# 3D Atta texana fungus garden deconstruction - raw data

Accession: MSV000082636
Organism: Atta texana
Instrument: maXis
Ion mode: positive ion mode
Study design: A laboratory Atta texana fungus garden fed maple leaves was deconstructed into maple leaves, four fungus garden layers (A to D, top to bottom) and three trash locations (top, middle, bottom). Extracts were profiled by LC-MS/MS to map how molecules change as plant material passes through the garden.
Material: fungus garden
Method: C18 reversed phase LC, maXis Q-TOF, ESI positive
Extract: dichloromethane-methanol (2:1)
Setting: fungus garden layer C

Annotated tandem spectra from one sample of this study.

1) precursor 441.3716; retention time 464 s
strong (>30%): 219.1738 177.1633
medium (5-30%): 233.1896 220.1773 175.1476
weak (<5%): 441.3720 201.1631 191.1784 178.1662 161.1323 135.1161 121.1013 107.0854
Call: The ion is C30H49O2+. Confidence 0.99.
Annotated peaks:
175.1476 C13H19+
177.1633 C13H21+
191.1784 C14H23+
201.1631 C15H21+
219.1738 C15H23O+
233.1896 C16H25O+
441.3720 C30H49O2+ precursor

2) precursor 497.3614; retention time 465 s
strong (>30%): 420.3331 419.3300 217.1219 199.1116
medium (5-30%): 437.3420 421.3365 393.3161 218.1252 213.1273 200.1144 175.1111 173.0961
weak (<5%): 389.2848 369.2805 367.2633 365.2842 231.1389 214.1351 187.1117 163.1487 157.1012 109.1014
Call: The ion is C32H49O4+. Confidence 1.00.
Annotated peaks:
109.1014 C8H13+
173.0961 C12H13O+
175.1111 C12H15O+
199.1116 C14H15O+
213.1273 C15H17O+
217.1219 C14H17O2+
393.3161 C28H41O+
419.3300 C30H43O+ loss of C2H6O3
437.3420 C30H45O2+ loss of C2H4O2

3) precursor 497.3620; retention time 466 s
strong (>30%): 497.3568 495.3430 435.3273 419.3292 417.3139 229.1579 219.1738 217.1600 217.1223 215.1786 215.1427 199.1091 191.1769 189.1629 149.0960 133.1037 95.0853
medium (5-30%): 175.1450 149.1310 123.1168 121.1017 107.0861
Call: The ion is C32H49O4+. Confidence 0.92.
Ranked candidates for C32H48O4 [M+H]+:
3-Acetoxy-11-ursen-28,13-olide, CC(=O)OC1CCC2(C)C(CCC3(C)C2C=CC24OC(=O)C5(CCC(C)C(C)C52)CCC34C)C1(C)C, p=0.13
CC(=O)OC1CCC2(C)C(CCC3(C)C2CC=C2C4CC5(C)CC(OC5=O)C4(C)CCC23C)C1(C)C, p=0.04
CC(=O)OC1CCC2(C)C(CCC3(C)C2C=CC24OC(=O)C5(CCC(C)(C)CC52)CCC34C)C1(C)C, p=0.03
not listed, p=0.80
Annotated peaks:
95.0853 C7H11+
107.0861 C8H11+
123.1168 C9H15+
149.0960 C10H13O+
189.1629 C14H21+
215.1427 C15H19O+
215.1786 C16H23+
217.1223 C14H17O2+
219.1738 C15H23O+
229.1579 C16H21O+
417.3139 C30H41O+ loss of C2H8O3
419.3292 C30H43O+ loss of C2H6O3
435.3273 C30H43O2+ loss of C2H6O2
497.3568 C32H49O4+ precursor

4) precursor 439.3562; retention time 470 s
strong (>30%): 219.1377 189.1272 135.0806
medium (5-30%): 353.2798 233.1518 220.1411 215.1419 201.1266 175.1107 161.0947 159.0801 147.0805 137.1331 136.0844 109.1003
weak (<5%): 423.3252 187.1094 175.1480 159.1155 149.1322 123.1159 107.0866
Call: The ion is C30H47O2+. Confidence 0.92.
Annotated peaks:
109.1003 C8H13+
123.1159 C9H15+
135.0806 C9H11O+
137.1331 C10H17+
147.0805 C10H11O+
149.1322 C11H17+
159.0801 C11H11O+
175.1107 C12H15O+
175.1480 C13H19+
189.1272 C13H17O+
201.1266 C14H17O+
215.1419 C15H19O+
219.1377 C14H19O2+
423.3252 C29H43O2+ loss of CH4

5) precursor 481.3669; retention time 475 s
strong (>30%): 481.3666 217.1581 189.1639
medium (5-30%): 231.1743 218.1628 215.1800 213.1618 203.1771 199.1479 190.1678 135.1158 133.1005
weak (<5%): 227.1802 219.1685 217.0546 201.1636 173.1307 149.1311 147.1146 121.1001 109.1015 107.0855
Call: The ion is C32H49O3+. Confidence 0.93.
Annotated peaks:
109.1015 C8H13+
189.1639 C14H21+
199.1479 C15H19+
201.1636 C15H21+
215.1800 C16H23+
217.1581 C15H21O+
227.1802 C17H23+
231.1743 C16H23O+
481.3666 C32H49O3+ precursor

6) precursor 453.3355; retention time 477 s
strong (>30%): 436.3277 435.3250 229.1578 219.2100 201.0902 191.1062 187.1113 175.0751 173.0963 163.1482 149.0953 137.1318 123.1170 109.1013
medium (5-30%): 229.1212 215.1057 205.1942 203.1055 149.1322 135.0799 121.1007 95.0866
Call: The ion is C30H45O3+. Confidence 1.00.
Annotated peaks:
109.1013 C8H13+
123.1170 C9H15+
135.0799 C9H11O+
137.1318 C10H17+
149.0953 C10H13O+
149.1322 C11H17+
163.1482 C12H19+
173.0963 C12H13O+
175.0751 C11H11O2+
187.1113 C13H15O+
191.1062 C12H15O2+
201.0902 C13H13O2+
203.1055 C13H15O2+
205.1942 C15H25+
215.1057 C14H15O2+
219.2100 C16H27+
229.1212 C15H17O2+
229.1578 C16H21O+
435.3250 C30H43O2+ loss of H2O

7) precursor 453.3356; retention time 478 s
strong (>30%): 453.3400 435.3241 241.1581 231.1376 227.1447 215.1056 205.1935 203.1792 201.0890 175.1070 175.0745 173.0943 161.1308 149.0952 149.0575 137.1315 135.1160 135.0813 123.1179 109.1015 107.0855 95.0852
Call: Likely formula C30H44O3 ([M+H]+, ion C30H45O3+). Confidence 0.91.
Annotated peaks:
95.0852 C7H11+
107.0855 C8H11+
109.1015 C8H13+
135.0813 C9H11O+
137.1315 C10H17+
149.0952 C10H13O+
175.0745 C11H11O2+
203.1792 C15H23+
215.1056 C14H15O2+
231.1376 C15H19O2+
241.1581 C17H21O+
435.3241 C30H43O2+ loss of H2O
453.3400 C30H45O3+ precursor

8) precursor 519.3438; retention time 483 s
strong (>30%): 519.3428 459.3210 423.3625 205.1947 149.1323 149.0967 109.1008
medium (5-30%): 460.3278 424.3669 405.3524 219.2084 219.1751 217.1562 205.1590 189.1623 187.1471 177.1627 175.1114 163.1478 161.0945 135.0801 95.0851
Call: Likely formula C32H48O4 ([M+Na]+, ion C32H48NaO4+). Confidence 0.94.
Annotated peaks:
95.0851 C7H11+
109.1008 C8H13+
135.0801 C9H11O+
149.0967 C10H13O+
149.1323 C11H17+
161.0945 C9H14NaO+
163.1478 C12H19+
175.1114 C12H15O+
177.1627 C13H21+
187.1471 C14H19+
205.1590 C14H21O+
205.1947 C15H25+
217.1562 C13H22NaO+
219.1751 C15H23O+
405.3524 C30H45+
423.3625 C30H47O+ loss of C2HNaO3
459.3210 C30H44NaO2+ loss of C2H4O2
519.3428 C32H48NaO4+ precursor

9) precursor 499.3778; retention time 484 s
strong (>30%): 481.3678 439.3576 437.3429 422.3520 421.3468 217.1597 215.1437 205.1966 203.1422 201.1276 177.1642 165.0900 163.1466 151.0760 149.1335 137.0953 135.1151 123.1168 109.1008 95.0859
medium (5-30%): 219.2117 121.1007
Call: The ion is C32H51O4+. Confidence 1.00.
Annotated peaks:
95.0859 C7H11+
109.1008 C8H13+
123.1168 C9H15+
137.0953 C9H13O+
151.0760 C9H11O2+
165.0900 C10H13O2+
177.1642 C13H21+
201.1276 C14H17O+
203.1422 C14H19O+
215.1437 C15H19O+
421.3468 C30H45O+ loss of C2H6O3
437.3429 C30H45O2+ loss of C2H6O2
439.3576 C30H47O2+ loss of C2H4O2
481.3678 C32H49O3+ loss of H2O

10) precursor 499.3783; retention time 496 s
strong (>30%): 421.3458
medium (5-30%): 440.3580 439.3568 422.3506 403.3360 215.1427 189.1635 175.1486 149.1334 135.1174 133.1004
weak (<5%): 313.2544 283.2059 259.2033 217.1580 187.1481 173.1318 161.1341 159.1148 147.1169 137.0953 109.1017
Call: The ion is C32H51O4+. Confidence 0.99.
Annotated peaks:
173.1318 C13H17+
175.1486 C13H19+
189.1635 C14H21+
215.1427 C15H19O+
217.1580 C15H21O+
283.2059 C20H27O+
403.3360 C30H43+ loss of C2H8O4
421.3458 C30H45O+ loss of C2H6O3
439.3568 C30H47O2+ loss of C2H4O2

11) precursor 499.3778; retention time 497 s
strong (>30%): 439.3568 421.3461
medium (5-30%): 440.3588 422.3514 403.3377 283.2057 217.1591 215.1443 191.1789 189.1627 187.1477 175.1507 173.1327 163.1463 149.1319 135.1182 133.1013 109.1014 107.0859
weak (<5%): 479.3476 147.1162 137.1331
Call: The ion is C32H51O4+. Confidence 0.99.
Annotated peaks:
107.0859 C8H11+
109.1014 C8H13+
137.1331 C10H17+
149.1319 C11H17+
173.1327 C13H17+
187.1477 C14H19+
189.1627 C14H21+
191.1789 C14H23+
217.1591 C15H21O+
283.2057 C20H27O+
403.3377 C30H43+ loss of C2H8O4
421.3461 C30H45O+ loss of C2H6O3
439.3568 C30H47O2+ loss of C2H4O2

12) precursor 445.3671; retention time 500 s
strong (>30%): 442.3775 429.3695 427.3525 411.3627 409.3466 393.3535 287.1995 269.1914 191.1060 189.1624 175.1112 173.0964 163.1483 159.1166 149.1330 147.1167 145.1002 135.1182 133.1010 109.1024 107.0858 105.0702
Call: The ion is C29H49O3+. Confidence 0.97.
Annotated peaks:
105.0702 C8H9+
107.0858 C8H11+
149.1330 C11H17+
159.1166 C12H15+
163.1483 C12H19+
173.0964 C12H13O+
175.1112 C12H15O+
191.1060 C12H15O2+
287.1995 C19H27O2+
409.3466 C29H45O+ loss of 2 H2O

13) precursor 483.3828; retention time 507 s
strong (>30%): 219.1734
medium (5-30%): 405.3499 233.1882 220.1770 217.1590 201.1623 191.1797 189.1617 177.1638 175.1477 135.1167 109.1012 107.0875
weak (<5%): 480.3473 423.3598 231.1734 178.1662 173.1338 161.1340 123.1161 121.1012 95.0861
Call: Likely formula C32H50O3 ([M+H]+, ion C32H51O3+). Likely class: Prenol lipids. Confidence 0.97.
Annotated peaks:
109.1012 C8H13+
123.1161 C9H15+
175.1477 C13H19+
177.1638 C13H21+
191.1797 C14H23+
217.1590 C15H21O+
219.1734 C15H23O+
405.3499 C30H45+ loss of C2H6O3
423.3598 C30H47O+ loss of C2H4O2

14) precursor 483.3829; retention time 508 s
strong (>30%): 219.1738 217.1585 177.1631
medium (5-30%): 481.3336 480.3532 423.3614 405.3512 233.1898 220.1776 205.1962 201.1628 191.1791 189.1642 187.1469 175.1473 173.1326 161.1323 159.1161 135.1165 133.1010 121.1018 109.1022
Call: Likely formula C32H50O3 ([M+H]+, ion C32H51O3+). Likely class: Prenol lipids. Confidence 0.98.
Annotated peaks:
159.1161 C12H15+
161.1323 C12H17+
173.1326 C13H17+
175.1473 C13H19+
177.1631 C13H21+
189.1642 C14H21+
191.1791 C14H23+
201.1628 C15H21+
217.1585 C15H21O+
219.1738 C15H23O+
233.1898 C16H25O+
405.3512 C30H45+ loss of C2H6O3
423.3614 C30H47O+ loss of C2H4O2

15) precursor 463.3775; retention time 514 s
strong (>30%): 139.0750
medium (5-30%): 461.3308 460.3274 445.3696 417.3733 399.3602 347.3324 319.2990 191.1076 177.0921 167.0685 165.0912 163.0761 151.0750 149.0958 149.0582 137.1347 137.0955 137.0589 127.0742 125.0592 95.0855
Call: The ion is C29H51O4+. Confidence 0.97.
Ranked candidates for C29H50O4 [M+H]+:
Alpha-Tocospiro A, CC(=O)C1(O)C(C)=C(C)C(=O)C12CCC(C)(CCCC(C)CCCC(C)CCCC(C)C)O2, p=0.29
CC(=O)C12OC(C)(CCCC(C)CCCC(C)CCCC(C)C)CCC1(O)C(=O)C(C)=C2C, p=0.05
(3beta,22R,23R,24S)-3,22,23-Trihydroxystigmastan-6-one, CCC(C(C)C)C(O)C(O)C(C)C1CCC2C3CC(=O)C4CC(O)CCC4(C)C3CCC12C, p=0.04
not listed, p=0.62
Annotated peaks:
95.0855 C7H11+
125.0592 C7H9O2+
137.0589 C8H9O2+
137.0955 C9H13O+
139.0750 C8H11O2+
149.0958 C10H13O+
151.0750 C9H11O2+
163.0761 C10H11O2+
165.0912 C10H13O2+
319.2990 C22H39O+
399.3602 C28H47O+ loss of CH2O2 + H2O
417.3733 C28H49O2+ loss of CH2O2

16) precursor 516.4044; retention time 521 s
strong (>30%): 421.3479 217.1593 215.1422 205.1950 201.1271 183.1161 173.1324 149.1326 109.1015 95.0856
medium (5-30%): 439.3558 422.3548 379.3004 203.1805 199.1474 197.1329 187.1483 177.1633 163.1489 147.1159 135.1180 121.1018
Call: Likely formula C32H50O4 ([M+NH4]+, ion C32H54NO4+). Confidence 0.96.
Annotated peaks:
95.0856 C7H11+
109.1015 C8H13+
149.1326 C11H17+
163.1489 C12H19+
173.1324 C13H17+
177.1633 C13H21+
183.1161 C14H15+
187.1483 C14H19+
197.1329 C15H17+
199.1474 C15H19+
201.1271 C14H17O+
205.1950 C15H25+
215.1422 C15H19O+
217.1593 C15H21O+
421.3479 C30H45O+ loss of C2H9NO3
422.3548 C30H46O+•
439.3558 C30H47O2+ loss of C2H7NO2

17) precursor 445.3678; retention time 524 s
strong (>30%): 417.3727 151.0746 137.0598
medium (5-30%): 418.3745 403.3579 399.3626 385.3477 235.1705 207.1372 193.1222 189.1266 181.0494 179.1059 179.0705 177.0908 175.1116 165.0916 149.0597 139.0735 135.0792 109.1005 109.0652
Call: Tentative composition C29H49O3+. Confidence 0.55.
Annotated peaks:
109.0652 C7H9O+
109.1005 C8H13+
137.0598 C8H9O2+
149.0597 C9H9O2+
151.0746 C9H11O2+
165.0916 C10H13O2+
175.1116 C12H15O+
177.0908 C11H13O2+
179.0705 C10H11O3+
179.1059 C11H15O2+
189.1266 C13H17O+
193.1222 C12H17O2+
207.1372 C13H19O2+
385.3477 C27H45O+ loss of C2H4O2
399.3626 C28H47O+ loss of CH2O2
403.3579 C27H47O2+ loss of C2H2O
417.3727 C28H49O2+ loss of CO

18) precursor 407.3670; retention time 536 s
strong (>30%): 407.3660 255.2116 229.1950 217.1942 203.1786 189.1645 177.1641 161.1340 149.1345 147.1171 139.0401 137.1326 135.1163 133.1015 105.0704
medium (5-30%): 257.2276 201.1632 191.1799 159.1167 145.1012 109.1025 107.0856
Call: The ion is C30H47+. Confidence 1.00.
Ranked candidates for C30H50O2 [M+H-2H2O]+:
Betulin, C=C(C)C1CCC2(CO)CCC3(C)C(CCC4C5(C)CCC(O)C(C)(C)C5CCC43C)C12, p=0.16
Arnidiol, C=C1CCC2(C)C(O)CC3(C)C(CCC4C5(C)CCC(O)C(C)(C)C5CCC43C)C2C1C, p=0.07
3-epi-glochidiol, C=C(C)C1CCC2(C)CCC3(C)C(CCC4C5(C)C(O)CC(O)C(C)(C)C5CCC43C)C12, p=0.05
16alpha-hydroxy-beta-amyrin, CC1(C)CCC2(C)C(O)CC3(C)C(=CCC4C5(C)CCC(O)C(C)(C)C5CCC43C)C2C1, p=0.03
not listed, p=0.69
Annotated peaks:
105.0704 C8H9+
107.0856 C8H11+
137.1326 C10H17+
159.1167 C12H15+
177.1641 C13H21+
189.1645 C14H21+
191.1799 C14H23+
201.1632 C15H21+
203.1786 C15H23+
217.1942 C16H25+
229.1950 C17H25+
255.2116 C19H27+
407.3660 C30H47+ precursor

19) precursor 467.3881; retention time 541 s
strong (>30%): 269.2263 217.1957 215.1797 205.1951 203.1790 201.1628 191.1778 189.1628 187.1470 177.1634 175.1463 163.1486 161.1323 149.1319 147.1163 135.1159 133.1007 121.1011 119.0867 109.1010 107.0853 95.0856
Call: The ion is C32H51O2+. Likely class: Prenol lipids. Confidence 1.00.
Annotated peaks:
95.0856 C7H11+
107.0853 C8H11+
109.1010 C8H13+
149.1319 C11H17+
161.1323 C12H17+
163.1486 C12H19+
177.1634 C13H21+
187.1470 C14H19+
189.1628 C14H21+
201.1628 C15H21+
203.1790 C15H23+
205.1951 C15H25+
215.1797 C16H23+
217.1957 C16H25+
269.2263 C20H29+

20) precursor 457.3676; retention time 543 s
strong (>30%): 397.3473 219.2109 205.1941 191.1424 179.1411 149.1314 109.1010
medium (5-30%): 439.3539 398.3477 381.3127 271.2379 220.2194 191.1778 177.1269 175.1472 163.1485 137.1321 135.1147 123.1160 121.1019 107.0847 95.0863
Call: The ion is C30H49O3+. Confidence 1.00.
Annotated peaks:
95.0863 C7H11+
107.0847 C8H11+
109.1010 C8H13+
123.1160 C9H15+
137.1321 C10H17+
149.1314 C11H17+
163.1485 C12H19+
175.1472 C13H19+
177.1269 C12H17O+
191.1424 C13H19O+
205.1941 C15H25+
219.2109 C16H27+
397.3473 C28H45O+ loss of C2H4O2
